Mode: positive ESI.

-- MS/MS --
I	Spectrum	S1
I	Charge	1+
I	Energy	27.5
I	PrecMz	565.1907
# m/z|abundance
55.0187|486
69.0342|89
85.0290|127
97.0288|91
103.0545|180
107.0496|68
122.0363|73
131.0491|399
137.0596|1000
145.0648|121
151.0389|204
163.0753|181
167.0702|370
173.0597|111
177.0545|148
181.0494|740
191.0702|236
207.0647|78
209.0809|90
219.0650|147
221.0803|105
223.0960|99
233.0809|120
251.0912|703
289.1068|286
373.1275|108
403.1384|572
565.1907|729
Composition C27H33O13+; not identified further. Class: Lignan glycosides. Estimated probability 1.00.
Fragment ions: 55.0187 C3H3O+; 69.0342 C4H5O+; 85.0290 C4H5O2+; 97.0288 C5H5O2+; 103.0545 C8H7+; 107.0496 C7H7O+; 131.0491 C9H7O+; 137.0596 C8H9O2+; 145.0648 C10H9O+; 151.0389 C8H7O3+; 163.0753 C10H11O2+; 167.0702 C9H11O3+; 173.0597 C11H9O2+; 177.0545 C10H9O3+; 181.0494 C9H9O4+; 191.0702 C11H11O3+; 207.0647 C11H11O4+; 209.0809 C11H13O4+; 219.0650 C12H11O4+; 221.0803 C12H13O4+; 223.0960 C12H15O4+; 233.0809 C13H13O4+; 251.0912 C13H15O5+; 289.1068 C16H17O5+; 373.1275 C20H21O7+; 403.1384 C21H23O8+; 565.1907 C27H33O13+ (precursor)

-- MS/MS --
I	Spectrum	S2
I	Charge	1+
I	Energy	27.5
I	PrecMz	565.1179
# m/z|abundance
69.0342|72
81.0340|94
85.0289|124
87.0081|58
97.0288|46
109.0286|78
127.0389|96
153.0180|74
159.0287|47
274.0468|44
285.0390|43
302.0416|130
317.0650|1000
[M+H]+ of C25H24O15: Isorhamnetin 3-(6''-malonylglucoside), COc1cc(-c2oc3cc(O)cc(O)c3c(=O)c2OC2OC(COC(=O)CC(=O)O)C(O)C(O)C2O)ccc1O, or an isomer much like it. Class: Flavonoids. Estimated probability 0.91.
Fragment ions: 69.0342 C4H5O+; 81.0340 C5H5O+; 85.0289 C4H5O2+; 87.0081 C3H3O3+; 97.0288 C5H5O2+; 109.0286 C6H5O2+; 127.0389 C6H7O3+; 153.0180 C7H5O4+; 159.0287 C6H7O5+; 285.0390 C15H9O6+; 302.0416 C15H10O7+•; 317.0650 C16H13O7+
Chance of each structure for C25H24O15 [M+H]+: Isorhamnetin 3-(6''-malonylglucoside), COc1cc(-c2oc3cc(O)cc(O)c3c(=O)c2OC2OC(COC(=O)CC(=O)O)C(O)C(O)C2O)ccc1O: 0.48; none of these: 0.52

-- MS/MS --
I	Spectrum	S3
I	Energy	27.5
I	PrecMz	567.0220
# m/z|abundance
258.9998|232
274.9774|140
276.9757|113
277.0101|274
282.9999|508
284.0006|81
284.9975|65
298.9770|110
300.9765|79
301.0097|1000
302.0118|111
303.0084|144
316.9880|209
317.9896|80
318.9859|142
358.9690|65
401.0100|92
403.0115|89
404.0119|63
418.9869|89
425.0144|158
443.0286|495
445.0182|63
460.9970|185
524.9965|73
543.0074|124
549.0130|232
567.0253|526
No annotation.

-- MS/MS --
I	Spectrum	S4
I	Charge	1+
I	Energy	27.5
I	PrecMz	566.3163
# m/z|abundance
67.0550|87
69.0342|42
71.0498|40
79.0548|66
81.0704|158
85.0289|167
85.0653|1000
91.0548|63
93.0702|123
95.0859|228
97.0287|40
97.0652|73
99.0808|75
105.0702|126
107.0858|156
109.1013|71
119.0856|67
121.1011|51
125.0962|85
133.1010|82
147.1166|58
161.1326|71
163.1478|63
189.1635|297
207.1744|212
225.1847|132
Likely formula C26H44O12 ([M+NH4]+, ion C26H48NO12+). Estimated probability 0.97.
Fragment ions: 67.0550 C5H7+; 69.0342 C4H5O+; 71.0498 C4H7O+; 79.0548 C6H7+; 81.0704 C6H9+; 85.0289 C4H5O2+; 85.0653 C5H9O+; 91.0548 C7H7+; 93.0702 C7H9+; 95.0859 C7H11+; 97.0287 C5H5O2+; 97.0652 C6H9O+; 99.0808 C6H11O+; 105.0702 C8H9+; 107.0858 C8H11+; 109.1013 C8H13+; 119.0856 C9H11+; 121.1011 C9H13+; 125.0962 C8H13O+; 133.1010 C10H13+; 147.1166 C11H15+; 161.1326 C12H17+; 163.1478 C12H19+; 189.1635 C14H21+; 207.1744 C14H23O+; 225.1847 C14H25O2+

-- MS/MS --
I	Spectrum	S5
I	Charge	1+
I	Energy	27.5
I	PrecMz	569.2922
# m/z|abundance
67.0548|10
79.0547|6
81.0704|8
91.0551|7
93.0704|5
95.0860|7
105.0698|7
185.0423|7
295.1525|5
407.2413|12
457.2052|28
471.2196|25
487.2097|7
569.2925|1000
Likely formula C27H46O11 ([M+Na]+, ion C27H46NaO11+). Estimated probability 0.94.
Fragment ions: 67.0548 C5H7+; 79.0547 C6H7+; 81.0704 C6H9+; 91.0551 C7H7+; 93.0704 C7H9+; 95.0860 C7H11+; 105.0698 C8H9+; 185.0423 C6H10NaO5+; 295.1525 C14H24NaO5+; 407.2413 C21H36NaO6+; 457.2052 C20H34NaO10+; 471.2196 C21H36NaO10+ (loss of C6H10O); 569.2925 C27H46NaO11+ (precursor)

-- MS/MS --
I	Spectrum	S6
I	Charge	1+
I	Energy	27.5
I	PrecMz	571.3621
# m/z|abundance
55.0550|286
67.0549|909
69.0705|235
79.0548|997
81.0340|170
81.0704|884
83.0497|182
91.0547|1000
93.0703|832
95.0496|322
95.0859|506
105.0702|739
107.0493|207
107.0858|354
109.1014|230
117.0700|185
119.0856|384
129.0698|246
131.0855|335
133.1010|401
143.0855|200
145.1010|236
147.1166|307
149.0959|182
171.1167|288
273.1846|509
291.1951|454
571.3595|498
Composition C34H51O7+; not identified further. Estimated probability 1.00.
Fragment ions: 55.0550 C4H7+; 67.0549 C5H7+; 69.0705 C5H9+; 79.0548 C6H7+; 81.0340 C5H5O+; 81.0704 C6H9+; 83.0497 C5H7O+; 91.0547 C7H7+; 93.0703 C7H9+; 95.0496 C6H7O+; 95.0859 C7H11+; 105.0702 C8H9+; 107.0493 C7H7O+; 107.0858 C8H11+; 109.1014 C8H13+; 117.0700 C9H9+; 119.0856 C9H11+; 129.0698 C10H9+; 131.0855 C10H11+; 133.1010 C10H13+; 143.0855 C11H11+; 145.1010 C11H13+; 147.1166 C11H15+; 149.0959 C10H13O+; 171.1167 C13H15+; 273.1846 C18H25O2+; 291.1951 C18H27O3+; 571.3595 C34H51O7+ (precursor)

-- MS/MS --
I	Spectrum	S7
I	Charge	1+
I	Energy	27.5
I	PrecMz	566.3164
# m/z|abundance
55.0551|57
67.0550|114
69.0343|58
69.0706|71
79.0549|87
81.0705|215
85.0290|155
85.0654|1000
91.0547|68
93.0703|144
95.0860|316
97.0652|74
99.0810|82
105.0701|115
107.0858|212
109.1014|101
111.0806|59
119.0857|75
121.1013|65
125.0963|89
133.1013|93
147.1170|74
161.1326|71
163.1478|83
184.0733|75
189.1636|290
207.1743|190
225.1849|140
Likely formula C26H44O12 ([M+NH4]+, ion C26H48NO12+). Estimated probability 0.97.
Fragment ions: 55.0551 C4H7+; 67.0550 C5H7+; 69.0343 C4H5O+; 69.0706 C5H9+; 79.0549 C6H7+; 81.0705 C6H9+; 85.0290 C4H5O2+; 85.0654 C5H9O+; 91.0547 C7H7+; 93.0703 C7H9+; 95.0860 C7H11+; 97.0652 C6H9O+; 99.0810 C6H11O+; 105.0701 C8H9+; 107.0858 C8H11+; 109.1014 C8H13+; 111.0806 C7H11O+; 119.0857 C9H11+; 121.1013 C9H13+; 125.0963 C8H13O+; 133.1013 C10H13+; 147.1170 C11H15+; 161.1326 C12H17+; 163.1478 C12H19+; 189.1636 C14H21+; 207.1743 C14H23O+; 225.1849 C14H25O2+

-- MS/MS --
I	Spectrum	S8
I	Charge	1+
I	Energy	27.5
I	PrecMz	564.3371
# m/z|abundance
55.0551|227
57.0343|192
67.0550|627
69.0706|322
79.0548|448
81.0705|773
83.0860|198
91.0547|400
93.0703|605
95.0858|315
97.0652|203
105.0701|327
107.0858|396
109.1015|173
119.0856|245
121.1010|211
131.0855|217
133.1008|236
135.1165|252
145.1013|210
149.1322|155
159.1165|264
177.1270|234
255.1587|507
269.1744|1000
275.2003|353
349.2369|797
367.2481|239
Likely formula C27H46O11 ([M+NH4]+, ion C27H50NO11+). Estimated probability 0.95.
Fragment ions: 55.0551 C4H7+; 57.0343 C3H5O+; 67.0550 C5H7+; 69.0706 C5H9+; 79.0548 C6H7+; 81.0705 C6H9+; 83.0860 C6H11+; 91.0547 C7H7+; 93.0703 C7H9+; 95.0858 C7H11+; 97.0652 C6H9O+; 105.0701 C8H9+; 107.0858 C8H11+; 109.1015 C8H13+; 119.0856 C9H11+; 121.1010 C9H13+; 131.0855 C10H11+; 133.1008 C10H13+; 135.1165 C10H15+; 145.1013 C11H13+; 149.1322 C11H17+; 159.1165 C12H15+; 177.1270 C12H17O+; 255.1587 C14H23O4+; 269.1744 C15H25O4+; 275.2003 C18H27O2+; 367.2481 C21H35O5+

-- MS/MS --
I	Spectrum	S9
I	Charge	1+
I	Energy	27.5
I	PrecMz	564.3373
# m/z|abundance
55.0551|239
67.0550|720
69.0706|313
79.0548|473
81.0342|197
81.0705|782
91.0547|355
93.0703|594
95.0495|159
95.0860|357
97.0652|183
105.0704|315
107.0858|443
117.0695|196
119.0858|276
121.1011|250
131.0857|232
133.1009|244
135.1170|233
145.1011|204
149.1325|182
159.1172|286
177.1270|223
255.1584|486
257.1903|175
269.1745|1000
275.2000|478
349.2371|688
Likely formula C27H46O11 ([M+NH4]+, ion C27H50NO11+). Estimated probability 0.95.
Fragment ions: 55.0551 C4H7+; 67.0550 C5H7+; 69.0706 C5H9+; 79.0548 C6H7+; 81.0342 C5H5O+; 81.0705 C6H9+; 91.0547 C7H7+; 93.0703 C7H9+; 95.0495 C6H7O+; 95.0860 C7H11+; 97.0652 C6H9O+; 105.0704 C8H9+; 107.0858 C8H11+; 117.0695 C9H9+; 119.0858 C9H11+; 121.1011 C9H13+; 131.0857 C10H11+; 133.1009 C10H13+; 135.1170 C10H15+; 145.1011 C11H13+; 149.1325 C11H17+; 159.1172 C12H15+; 177.1270 C12H17O+; 255.1584 C14H23O4+; 257.1903 C18H25O+; 269.1745 C15H25O4+; 275.2000 C18H27O2+

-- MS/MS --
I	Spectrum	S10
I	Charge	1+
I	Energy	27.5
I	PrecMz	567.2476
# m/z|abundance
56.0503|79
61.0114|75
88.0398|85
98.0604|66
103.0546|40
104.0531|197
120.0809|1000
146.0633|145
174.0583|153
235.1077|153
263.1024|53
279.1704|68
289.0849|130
Composition C26H39N4O8S+; not identified further. Estimated probability 0.99.
Fragment ions: 56.0503 C3H6N+; 61.0114 C2H5S+; 88.0398 C3H6NO2+; 98.0604 C5H8NO+; 103.0546 C8H7+; 104.0531 C4H10NS+; 120.0809 C8H10N+; 146.0633 C6H12NOS+; 174.0583 C7H12NO2S+; 235.1077 C12H15N2O3+; 263.1024 C13H15N2O4+; 279.1704 C15H23N2O3+; 289.0849 C11H17N2O5S+

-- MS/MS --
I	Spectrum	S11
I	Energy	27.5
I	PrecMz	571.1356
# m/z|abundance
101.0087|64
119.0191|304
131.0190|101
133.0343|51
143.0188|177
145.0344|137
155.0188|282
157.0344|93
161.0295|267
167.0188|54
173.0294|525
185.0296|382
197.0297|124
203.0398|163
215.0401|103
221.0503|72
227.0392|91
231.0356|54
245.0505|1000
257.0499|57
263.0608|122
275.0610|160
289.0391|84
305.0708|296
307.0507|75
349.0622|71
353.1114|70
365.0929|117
Unassigned.

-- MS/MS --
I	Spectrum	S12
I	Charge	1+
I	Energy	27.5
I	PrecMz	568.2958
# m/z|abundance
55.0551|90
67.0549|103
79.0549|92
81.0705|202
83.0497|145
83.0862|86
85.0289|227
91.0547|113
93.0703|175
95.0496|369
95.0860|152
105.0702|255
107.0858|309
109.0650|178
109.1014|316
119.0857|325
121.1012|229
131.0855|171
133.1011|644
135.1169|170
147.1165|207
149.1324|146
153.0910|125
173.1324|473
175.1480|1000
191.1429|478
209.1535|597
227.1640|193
Likely formula C25H42O13 ([M+NH4]+, ion C25H46NO13+). Estimated probability 0.98.
Fragment ions: 55.0551 C4H7+; 67.0549 C5H7+; 79.0549 C6H7+; 81.0705 C6H9+; 83.0497 C5H7O+; 83.0862 C6H11+; 85.0289 C4H5O2+; 91.0547 C7H7+; 93.0703 C7H9+; 95.0496 C6H7O+; 95.0860 C7H11+; 105.0702 C8H9+; 107.0858 C8H11+; 109.0650 C7H9O+; 109.1014 C8H13+; 119.0857 C9H11+; 121.1012 C9H13+; 131.0855 C10H11+; 133.1011 C10H13+; 135.1169 C10H15+; 147.1165 C11H15+; 149.1324 C11H17+; 153.0910 C9H13O2+; 173.1324 C13H17+; 175.1480 C13H19+; 191.1429 C13H19O+; 209.1535 C13H21O2+; 227.1640 C13H23O3+

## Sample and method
Organism listed for the study: Catalpa ovata
Mass spectrometer: Q Exactive
Data set: Reference metabolome of Catalpa ovata, several tissues, redundant spectra removed
